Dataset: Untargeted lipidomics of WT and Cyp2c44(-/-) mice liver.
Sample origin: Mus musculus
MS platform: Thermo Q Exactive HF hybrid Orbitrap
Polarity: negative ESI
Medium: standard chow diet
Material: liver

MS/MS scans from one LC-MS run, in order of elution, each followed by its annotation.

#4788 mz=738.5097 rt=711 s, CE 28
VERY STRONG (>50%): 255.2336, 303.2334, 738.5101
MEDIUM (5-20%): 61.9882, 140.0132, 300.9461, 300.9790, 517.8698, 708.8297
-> Head-group and chain ions give phosphatidylethanolamine: PE 16:0_20:4, C41H74NO8P, [M-H]-.
Fragment ions: m/z 255.2336 C16H31O2-; m/z 303.2334 C20H31O2-; m/z 738.5101 C41H73NO8P- (precursor)

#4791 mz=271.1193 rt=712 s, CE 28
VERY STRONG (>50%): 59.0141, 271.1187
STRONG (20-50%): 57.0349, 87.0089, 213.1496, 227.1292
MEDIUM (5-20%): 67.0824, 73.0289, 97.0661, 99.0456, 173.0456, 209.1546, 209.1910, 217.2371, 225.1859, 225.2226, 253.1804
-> The ion is C13H19O6-.
Fragment ions: m/z 57.0349 C3H5O-; m/z 59.0141 C2H3O2-; m/z 73.0289 C3H5O2-; m/z 87.0089 C3H3O3-; m/z 97.0661 C6H9O-; m/z 99.0456 C5H7O2-; m/z 173.0456 C7H9O5- loss of C6H10O; m/z 227.1292 C12H19O4- loss of CO2; m/z 271.1187 C13H19O6- (precursor)

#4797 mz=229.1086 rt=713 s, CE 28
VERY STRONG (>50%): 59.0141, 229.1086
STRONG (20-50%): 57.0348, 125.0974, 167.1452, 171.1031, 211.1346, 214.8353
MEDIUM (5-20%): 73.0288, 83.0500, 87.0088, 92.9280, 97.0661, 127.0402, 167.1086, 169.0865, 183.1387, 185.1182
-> The ion is C11H17O5-.
Fragment ions: m/z 57.0348 C3H5O-; m/z 59.0141 C2H3O2-; m/z 73.0288 C3H5O2-; m/z 83.0500 C5H7O-; m/z 87.0088 C3H3O3-; m/z 97.0661 C6H9O-; m/z 125.0974 C8H13O-; m/z 127.0402 C6H7O3-; m/z 167.1086 C10H15O2- loss of CH2O3; m/z 169.0865 C9H13O3- loss of C2H4O2; m/z 171.1031 C9H15O3- loss of C2H2O2; m/z 185.1182 C10H17O3- loss of CO2; m/z 229.1086 C11H17O5- (precursor)

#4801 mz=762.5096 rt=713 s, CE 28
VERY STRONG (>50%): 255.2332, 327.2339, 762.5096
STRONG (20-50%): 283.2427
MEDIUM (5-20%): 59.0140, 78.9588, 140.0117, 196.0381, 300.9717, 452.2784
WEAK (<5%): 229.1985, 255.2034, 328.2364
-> PE 16:0_22:6, C43H74NO8P, [M-H]-; phosphatidylethanolamine by its class-specific fragments.
Fragment ions: m/z 59.0140 C2H3O2-; m/z 78.9588 O3P-; m/z 140.0117 C2H7NO4P-; m/z 196.0381 C5H11NO5P-; m/z 255.2332 C16H31O2-; m/z 283.2427 C21H31-; m/z 327.2339 C22H31O2-; m/z 452.2784 C21H43NO7P-; m/z 762.5096 C43H73NO8P- (precursor)

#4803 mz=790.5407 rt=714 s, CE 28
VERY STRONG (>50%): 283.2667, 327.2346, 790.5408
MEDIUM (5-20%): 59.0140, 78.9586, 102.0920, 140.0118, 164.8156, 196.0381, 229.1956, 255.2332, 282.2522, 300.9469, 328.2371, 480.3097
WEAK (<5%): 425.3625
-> Level 3: PE 18:0_22:6 | C45H78NO8P | [M-H]-.
Fragment ions: m/z 59.0140 C2H3O2-; m/z 78.9586 O3P-; m/z 102.0920 C5H12NO-; m/z 140.0118 C2H7NO4P-; m/z 196.0381 C5H11NO5P-; m/z 229.1956 C17H25-; m/z 255.2332 C16H31O2-; m/z 327.2346 C22H31O2-; m/z 425.3625 C26H49O4-; m/z 480.3097 C23H47NO7P-; m/z 790.5408 C45H77NO8P- (precursor)

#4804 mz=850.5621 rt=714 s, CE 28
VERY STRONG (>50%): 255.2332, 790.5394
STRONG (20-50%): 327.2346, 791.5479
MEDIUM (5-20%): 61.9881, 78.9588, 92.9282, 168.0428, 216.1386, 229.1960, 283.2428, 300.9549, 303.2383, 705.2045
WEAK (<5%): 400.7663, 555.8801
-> Lipid: PC 16:0_22:6 (C46H80NO8P, [M+HCOO]-).
Fragment ions: m/z 78.9588 O3P-; m/z 168.0428 C4H11NO4P-; m/z 229.1960 C17H25-; m/z 255.2332 C16H31O2-; m/z 283.2428 C21H31-; m/z 327.2346 C22H31O2-; m/z 790.5394 C45H77NO8P- loss of C2H4O2; m/z 791.5479 C45H78NO8P-•

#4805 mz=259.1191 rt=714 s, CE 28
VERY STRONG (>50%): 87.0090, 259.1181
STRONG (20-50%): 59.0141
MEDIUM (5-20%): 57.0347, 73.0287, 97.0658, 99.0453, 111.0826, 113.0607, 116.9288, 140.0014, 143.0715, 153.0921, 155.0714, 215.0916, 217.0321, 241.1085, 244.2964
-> The ion is C12H19O6-.
Fragment ions: m/z 57.0347 C3H5O-; m/z 59.0141 C2H3O2-; m/z 73.0287 C3H5O2-; m/z 87.0090 C3H3O3-; m/z 97.0658 C6H9O-; m/z 99.0453 C5H7O2-; m/z 111.0826 C7H11O-; m/z 113.0607 C6H9O2-; m/z 143.0715 C7H11O3-; m/z 153.0921 C9H13O2-; m/z 155.0714 C8H11O3-; m/z 241.1085 C12H17O5- loss of H2O; m/z 259.1181 C12H19O6- (precursor)

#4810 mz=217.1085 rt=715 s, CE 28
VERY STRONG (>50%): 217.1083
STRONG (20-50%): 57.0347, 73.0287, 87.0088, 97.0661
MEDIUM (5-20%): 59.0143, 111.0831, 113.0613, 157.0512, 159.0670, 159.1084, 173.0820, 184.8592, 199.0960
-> The ion is C10H17O5-.
Fragment ions: m/z 57.0347 C3H5O-; m/z 59.0143 C2H3O2-; m/z 73.0287 C3H5O2-; m/z 87.0088 C3H3O3-; m/z 97.0661 C6H9O-; m/z 113.0613 C6H9O2-; m/z 157.0512 C7H9O4- loss of C3H8O; m/z 159.0670 C7H11O4- loss of C3H6O; m/z 173.0820 C8H13O4- loss of C2H4O; m/z 217.1083 C10H17O5- (precursor)

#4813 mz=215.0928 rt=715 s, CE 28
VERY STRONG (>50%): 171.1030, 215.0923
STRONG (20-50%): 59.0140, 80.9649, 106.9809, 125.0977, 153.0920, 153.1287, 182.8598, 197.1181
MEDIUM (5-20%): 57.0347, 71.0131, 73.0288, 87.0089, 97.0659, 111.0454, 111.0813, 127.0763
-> The ion is C10H15O5-.
Fragment ions: m/z 57.0347 C3H5O-; m/z 59.0140 C2H3O2-; m/z 71.0131 C3H3O2-; m/z 73.0288 C3H5O2-; m/z 87.0089 C3H3O3-; m/z 97.0659 C6H9O-; m/z 111.0454 C6H7O2-; m/z 111.0813 C7H11O-; m/z 125.0977 C8H13O- loss of C2H2O4; m/z 127.0763 C7H11O2- loss of C3H4O3; m/z 153.0920 C9H13O2- loss of CH2O3; m/z 171.1030 C9H15O3- loss of CO2; m/z 215.0923 C10H15O5- (precursor)

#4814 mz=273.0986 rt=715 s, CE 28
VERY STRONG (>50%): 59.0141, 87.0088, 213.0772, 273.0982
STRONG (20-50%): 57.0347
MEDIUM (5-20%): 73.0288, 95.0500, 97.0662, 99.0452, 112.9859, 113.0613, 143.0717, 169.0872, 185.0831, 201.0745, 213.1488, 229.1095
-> The ion is C12H17O7-.
Fragment ions: m/z 57.0347 C3H5O-; m/z 59.0141 C2H3O2-; m/z 73.0288 C3H5O2-; m/z 87.0088 C3H3O3-; m/z 95.0500 C6H7O-; m/z 97.0662 C6H9O-; m/z 99.0452 C5H7O2-; m/z 113.0613 C6H9O2-; m/z 143.0717 C7H11O3-; m/z 169.0872 C9H13O3-; m/z 185.0831 C9H13O4- loss of C3H4O3; m/z 213.0772 C10H13O5- loss of C2H4O2; m/z 229.1095 C11H17O5- loss of CO2; m/z 273.0982 C12H17O7- (precursor)

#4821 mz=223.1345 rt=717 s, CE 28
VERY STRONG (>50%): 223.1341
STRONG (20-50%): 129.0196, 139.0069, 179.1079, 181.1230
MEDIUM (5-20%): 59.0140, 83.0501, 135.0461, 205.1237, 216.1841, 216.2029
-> The ion is C13H19O3-.
Fragment ions: m/z 59.0140 C2H3O2-; m/z 83.0501 C5H7O-; m/z 135.0461 C8H7O2- loss of C5H12O; m/z 179.1079 C11H15O2- loss of C2H4O; m/z 181.1230 C11H17O2- loss of C2H2O; m/z 205.1237 C13H17O2- loss of H2O; m/z 223.1341 C13H19O3- (precursor)

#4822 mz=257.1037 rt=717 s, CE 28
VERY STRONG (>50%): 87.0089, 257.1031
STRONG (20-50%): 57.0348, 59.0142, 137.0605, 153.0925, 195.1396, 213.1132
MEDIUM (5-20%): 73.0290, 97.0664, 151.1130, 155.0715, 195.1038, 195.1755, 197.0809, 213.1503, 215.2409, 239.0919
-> The ion is C12H17O6-.
Fragment ions: m/z 57.0348 C3H5O-; m/z 59.0142 C2H3O2-; m/z 73.0290 C3H5O2-; m/z 87.0089 C3H3O3-; m/z 97.0664 C6H9O-; m/z 137.0605 C8H9O2-; m/z 151.1130 C10H15O-; m/z 153.0925 C9H13O2-; m/z 155.0715 C8H11O3-; m/z 195.1038 C11H15O3- loss of CH2O3; m/z 213.1132 C11H17O4- loss of CO2; m/z 239.0919 C12H15O5- loss of H2O; m/z 257.1031 C12H17O6- (precursor)

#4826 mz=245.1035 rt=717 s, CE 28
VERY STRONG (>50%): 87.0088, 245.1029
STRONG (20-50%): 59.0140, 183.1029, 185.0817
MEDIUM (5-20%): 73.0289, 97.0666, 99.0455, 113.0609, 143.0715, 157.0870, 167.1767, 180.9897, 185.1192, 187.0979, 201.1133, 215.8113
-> The ion is C11H17O6-.
Fragment ions: m/z 59.0140 C2H3O2-; m/z 73.0289 C3H5O2-; m/z 87.0088 C3H3O3-; m/z 97.0666 C6H9O-; m/z 99.0455 C5H7O2-; m/z 113.0609 C6H9O2-; m/z 143.0715 C7H11O3-; m/z 157.0870 C8H13O3- loss of C3H4O3; m/z 183.1029 C10H15O3- loss of CH2O3; m/z 185.0817 C9H13O4- loss of C2H4O2; m/z 187.0979 C9H15O4- loss of C2H2O2; m/z 201.1133 C10H17O4- loss of CO2; m/z 245.1029 C11H17O6- (precursor)

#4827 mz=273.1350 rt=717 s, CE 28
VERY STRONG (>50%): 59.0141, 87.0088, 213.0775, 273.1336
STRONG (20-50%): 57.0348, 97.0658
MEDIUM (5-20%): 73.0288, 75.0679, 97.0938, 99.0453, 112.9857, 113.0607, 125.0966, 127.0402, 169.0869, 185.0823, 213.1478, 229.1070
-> The ion is C13H21O6-.
Fragment ions: m/z 57.0348 C3H5O-; m/z 59.0141 C2H3O2-; m/z 73.0288 C3H5O2-; m/z 87.0088 C3H3O3-; m/z 97.0658 C6H9O-; m/z 99.0453 C5H7O2-; m/z 113.0607 C6H9O2-; m/z 125.0966 C8H13O-; m/z 127.0402 C6H7O3-; m/z 169.0869 C9H13O3-; m/z 185.0823 C9H13O4- loss of C4H8O2; m/z 213.0775 C10H13O5- loss of C3H8O; m/z 273.1336 C13H21O6- (precursor)

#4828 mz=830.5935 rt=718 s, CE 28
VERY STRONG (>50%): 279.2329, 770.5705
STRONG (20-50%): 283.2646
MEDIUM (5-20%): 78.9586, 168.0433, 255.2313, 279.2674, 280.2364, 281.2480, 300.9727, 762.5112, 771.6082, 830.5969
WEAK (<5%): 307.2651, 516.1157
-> Lipid: PC 36:2 (C44H84NO8P, [M+HCOO]-).
Fragment ions: m/z 78.9586 O3P-; m/z 168.0433 C4H11NO4P-; m/z 279.2329 C18H31O2-; m/z 281.2480 C18H33O2-; m/z 283.2646 C18H35O2-; m/z 307.2651 C20H35O2-; m/z 770.5705 C43H81NO8P- loss of C2H4O2; m/z 830.5969 C45H85NO10P- (precursor)

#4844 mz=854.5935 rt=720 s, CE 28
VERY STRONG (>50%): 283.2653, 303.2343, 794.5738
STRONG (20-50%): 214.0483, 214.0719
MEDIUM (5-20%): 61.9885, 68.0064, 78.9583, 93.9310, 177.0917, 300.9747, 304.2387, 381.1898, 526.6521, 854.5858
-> Level 3: PC 18:0_20:4 | C46H84NO8P | [M+HCOO]-.
Fragment ions: m/z 78.9583 O3P-; m/z 177.0917 C11H13O2-; m/z 214.0483 C5H13NO6P-; m/z 214.0719 C9H12NO5-; m/z 283.2653 C18H35O2-; m/z 300.9747 C10H6O9P-; m/z 303.2343 C20H31O2-; m/z 794.5738 C45H81NO8P- loss of C2H4O2; m/z 854.5858 C47H85NO10P- (precursor)

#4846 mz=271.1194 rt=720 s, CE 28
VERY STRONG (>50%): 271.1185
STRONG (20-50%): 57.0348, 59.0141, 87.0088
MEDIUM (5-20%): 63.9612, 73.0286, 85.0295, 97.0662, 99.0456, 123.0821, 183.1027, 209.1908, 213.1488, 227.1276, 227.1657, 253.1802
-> The ion is C13H19O6-.
Fragment ions: m/z 57.0348 C3H5O-; m/z 59.0141 C2H3O2-; m/z 85.0295 C4H5O2-; m/z 87.0088 C3H3O3-; m/z 97.0662 C6H9O-; m/z 99.0456 C5H7O2-; m/z 123.0821 C8H11O-; m/z 183.1027 C10H15O3- loss of C3H4O3; m/z 271.1185 C13H19O6- (precursor)

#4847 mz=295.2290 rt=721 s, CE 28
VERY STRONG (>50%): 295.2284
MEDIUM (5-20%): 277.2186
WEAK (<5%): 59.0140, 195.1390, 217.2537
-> The ion is C18H31O3-.
Fragment ions: m/z 59.0140 C2H3O2-; m/z 195.1390 C12H19O2-; m/z 277.2186 C18H29O2- loss of H2O; m/z 295.2284 C18H31O3- (precursor)

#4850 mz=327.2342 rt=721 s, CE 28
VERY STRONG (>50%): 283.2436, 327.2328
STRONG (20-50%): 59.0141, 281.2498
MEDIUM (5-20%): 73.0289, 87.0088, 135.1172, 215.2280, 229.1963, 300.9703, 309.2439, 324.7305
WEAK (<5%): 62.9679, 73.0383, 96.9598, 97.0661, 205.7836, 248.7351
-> The ion is C22H31O2-. Likely class: Fatty Acyls. Possibly formed in the source.
Fragment ions: m/z 59.0141 C2H3O2-; m/z 73.0289 C3H5O2-; m/z 97.0661 C6H9O-; m/z 135.1172 C10H15-; m/z 229.1963 C17H25- loss of C5H6O2; m/z 283.2436 C21H31- loss of CO2; m/z 327.2328 C22H31O2- (precursor)

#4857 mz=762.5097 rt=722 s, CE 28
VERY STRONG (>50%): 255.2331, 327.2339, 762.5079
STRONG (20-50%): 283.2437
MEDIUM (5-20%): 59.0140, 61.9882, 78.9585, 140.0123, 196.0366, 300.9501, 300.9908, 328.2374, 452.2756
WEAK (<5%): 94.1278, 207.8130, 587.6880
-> Fragments are those of a phosphatidylethanolamine. Mass fits PE 16:0_22:6, C43H74NO8P, as [M-H]-.
Fragment ions: m/z 59.0140 C2H3O2-; m/z 78.9585 O3P-; m/z 140.0123 C2H7NO4P-; m/z 255.2331 C16H31O2-; m/z 283.2437 C21H31-; m/z 327.2339 C22H31O2-; m/z 762.5079 C43H73NO8P- (precursor)

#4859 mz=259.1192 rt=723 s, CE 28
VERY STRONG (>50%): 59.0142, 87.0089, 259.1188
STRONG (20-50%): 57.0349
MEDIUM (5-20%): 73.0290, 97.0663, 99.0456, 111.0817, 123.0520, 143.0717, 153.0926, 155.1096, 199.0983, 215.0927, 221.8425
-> The ion is C12H19O6-.
Fragment ions: m/z 57.0349 C3H5O-; m/z 59.0142 C2H3O2-; m/z 73.0290 C3H5O2-; m/z 87.0089 C3H3O3-; m/z 97.0663 C6H9O-; m/z 99.0456 C5H7O2-; m/z 111.0817 C7H11O-; m/z 143.0717 C7H11O3-; m/z 153.0926 C9H13O2-; m/z 199.0983 C10H15O4- loss of C2H4O2; m/z 215.0927 C10H15O5- loss of C2H4O; m/z 259.1188 C12H19O6- (precursor)

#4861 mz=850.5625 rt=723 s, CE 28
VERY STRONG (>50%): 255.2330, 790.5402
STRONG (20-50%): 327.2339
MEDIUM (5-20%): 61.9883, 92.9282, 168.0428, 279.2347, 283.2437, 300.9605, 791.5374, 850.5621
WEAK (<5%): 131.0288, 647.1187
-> Head-group and chain ions give phosphatidylcholine: PC 16:0_22:6, C46H80NO8P, [M+HCOO]-.
Fragment ions: m/z 168.0428 C4H11NO4P-; m/z 255.2330 C16H31O2-; m/z 283.2437 C21H31-; m/z 327.2339 C22H31O2-; m/z 790.5402 C45H77NO8P- loss of C2H4O2; m/z 850.5621 C47H81NO10P- (precursor)

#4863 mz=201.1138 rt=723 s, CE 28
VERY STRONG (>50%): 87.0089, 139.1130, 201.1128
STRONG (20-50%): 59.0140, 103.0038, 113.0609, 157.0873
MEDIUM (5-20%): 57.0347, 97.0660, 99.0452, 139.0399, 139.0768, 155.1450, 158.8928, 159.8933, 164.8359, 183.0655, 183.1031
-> The ion is C10H17O4-.
Fragment ions: m/z 57.0347 C3H5O-; m/z 59.0140 C2H3O2-; m/z 87.0089 C3H3O3-; m/z 97.0660 C6H9O-; m/z 99.0452 C5H7O2-; m/z 103.0038 C3H3O4- loss of C7H14; m/z 113.0609 C6H9O2- loss of C4H8O2; m/z 139.0399 C7H7O3- loss of C3H10O; m/z 139.0768 C8H11O2- loss of C2H6O2; m/z 139.1130 C9H15O- loss of CH2O3; m/z 157.0873 C8H13O3- loss of C2H4O; m/z 183.1031 C10H15O3- loss of H2O; m/z 201.1128 C10H17O4- (precursor)

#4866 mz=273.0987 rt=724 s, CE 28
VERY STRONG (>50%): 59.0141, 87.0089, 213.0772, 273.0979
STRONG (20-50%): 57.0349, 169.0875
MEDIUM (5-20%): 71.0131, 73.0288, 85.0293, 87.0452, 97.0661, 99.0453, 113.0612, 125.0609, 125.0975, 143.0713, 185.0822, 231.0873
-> The ion is C12H17O7-.
Fragment ions: m/z 57.0349 C3H5O-; m/z 59.0141 C2H3O2-; m/z 71.0131 C3H3O2-; m/z 73.0288 C3H5O2-; m/z 85.0293 C4H5O2-; m/z 87.0089 C3H3O3-; m/z 87.0452 C4H7O2-; m/z 97.0661 C6H9O-; m/z 99.0453 C5H7O2-; m/z 113.0612 C6H9O2-; m/z 125.0609 C7H9O2-; m/z 125.0975 C8H13O-; m/z 143.0713 C7H11O3-; m/z 169.0875 C9H13O3-; m/z 185.0822 C9H13O4- loss of C3H4O3; m/z 213.0772 C10H13O5- loss of C2H4O2; m/z 231.0873 C10H15O6- loss of C2H2O; m/z 273.0979 C12H17O7- (precursor)

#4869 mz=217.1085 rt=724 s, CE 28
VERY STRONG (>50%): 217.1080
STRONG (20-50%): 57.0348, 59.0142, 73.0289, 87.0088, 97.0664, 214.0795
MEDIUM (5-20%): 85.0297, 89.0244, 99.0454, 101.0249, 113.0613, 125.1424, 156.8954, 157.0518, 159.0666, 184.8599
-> The ion is C10H17O5-.
Fragment ions: m/z 57.0348 C3H5O-; m/z 59.0142 C2H3O2-; m/z 73.0289 C3H5O2-; m/z 85.0297 C4H5O2-; m/z 87.0088 C3H3O3-; m/z 89.0244 C3H5O3-; m/z 97.0664 C6H9O-; m/z 99.0454 C5H7O2-; m/z 101.0249 C4H5O3-; m/z 113.0613 C6H9O2-; m/z 157.0518 C7H9O4- loss of C3H8O; m/z 159.0666 C7H11O4- loss of C3H6O; m/z 217.1080 C10H17O5- (precursor)

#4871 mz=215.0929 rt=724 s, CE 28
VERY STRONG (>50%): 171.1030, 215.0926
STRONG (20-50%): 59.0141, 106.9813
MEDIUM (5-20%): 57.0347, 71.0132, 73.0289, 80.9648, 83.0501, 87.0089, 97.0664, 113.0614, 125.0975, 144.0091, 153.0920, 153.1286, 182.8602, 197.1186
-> The ion is C10H15O5-.
Fragment ions: m/z 57.0347 C3H5O-; m/z 59.0141 C2H3O2-; m/z 71.0132 C3H3O2-; m/z 73.0289 C3H5O2-; m/z 83.0501 C5H7O-; m/z 87.0089 C3H3O3-; m/z 97.0664 C6H9O-; m/z 113.0614 C6H9O2-; m/z 125.0975 C8H13O- loss of C2H2O4; m/z 153.0920 C9H13O2- loss of CH2O3; m/z 171.1030 C9H15O3- loss of CO2; m/z 215.0926 C10H15O5- (precursor)

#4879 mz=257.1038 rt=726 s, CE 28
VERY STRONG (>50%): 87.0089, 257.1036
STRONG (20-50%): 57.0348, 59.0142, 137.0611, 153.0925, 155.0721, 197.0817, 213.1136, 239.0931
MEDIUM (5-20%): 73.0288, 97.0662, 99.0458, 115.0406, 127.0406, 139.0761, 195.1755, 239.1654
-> The ion is C12H17O6-.
Fragment ions: m/z 57.0348 C3H5O-; m/z 59.0142 C2H3O2-; m/z 73.0288 C3H5O2-; m/z 87.0089 C3H3O3-; m/z 97.0662 C6H9O-; m/z 99.0458 C5H7O2-; m/z 115.0406 C5H7O3-; m/z 127.0406 C6H7O3-; m/z 137.0611 C8H9O2-; m/z 139.0761 C8H11O2-; m/z 153.0925 C9H13O2-; m/z 155.0721 C8H11O3-; m/z 197.0817 C10H13O4- loss of C2H4O2; m/z 213.1136 C11H17O4- loss of CO2; m/z 239.0931 C12H15O5- loss of H2O; m/z 257.1036 C12H17O6- (precursor)

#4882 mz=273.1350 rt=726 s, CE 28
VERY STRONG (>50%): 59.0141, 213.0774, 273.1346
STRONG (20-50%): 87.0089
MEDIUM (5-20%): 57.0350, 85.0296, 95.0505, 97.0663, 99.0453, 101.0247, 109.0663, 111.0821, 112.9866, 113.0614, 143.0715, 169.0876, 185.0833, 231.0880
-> The ion is C13H21O6-.
Fragment ions: m/z 57.0350 C3H5O-; m/z 59.0141 C2H3O2-; m/z 85.0296 C4H5O2-; m/z 87.0089 C3H3O3-; m/z 95.0505 C6H7O-; m/z 97.0663 C6H9O-; m/z 99.0453 C5H7O2-; m/z 101.0247 C4H5O3-; m/z 109.0663 C7H9O-; m/z 111.0821 C7H11O-; m/z 113.0614 C6H9O2-; m/z 143.0715 C7H11O3-; m/z 169.0876 C9H13O3-; m/z 213.0774 C10H13O5- loss of C3H8O; m/z 231.0880 C10H15O6- loss of C3H6; m/z 273.1346 C13H21O6- (precursor)

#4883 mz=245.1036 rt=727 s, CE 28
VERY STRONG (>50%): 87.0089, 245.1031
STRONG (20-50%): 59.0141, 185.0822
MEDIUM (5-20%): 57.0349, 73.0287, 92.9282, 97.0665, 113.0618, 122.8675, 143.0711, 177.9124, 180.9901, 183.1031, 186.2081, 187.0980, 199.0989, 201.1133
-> The ion is C11H17O6-.
Fragment ions: m/z 57.0349 C3H5O-; m/z 59.0141 C2H3O2-; m/z 73.0287 C3H5O2-; m/z 87.0089 C3H3O3-; m/z 97.0665 C6H9O-; m/z 113.0618 C6H9O2-; m/z 143.0711 C7H11O3-; m/z 183.1031 C10H15O3- loss of CH2O3; m/z 185.0822 C9H13O4- loss of C2H4O2; m/z 187.0980 C9H15O4- loss of C2H2O2; m/z 201.1133 C10H17O4- loss of CO2; m/z 245.1031 C11H17O6- (precursor)
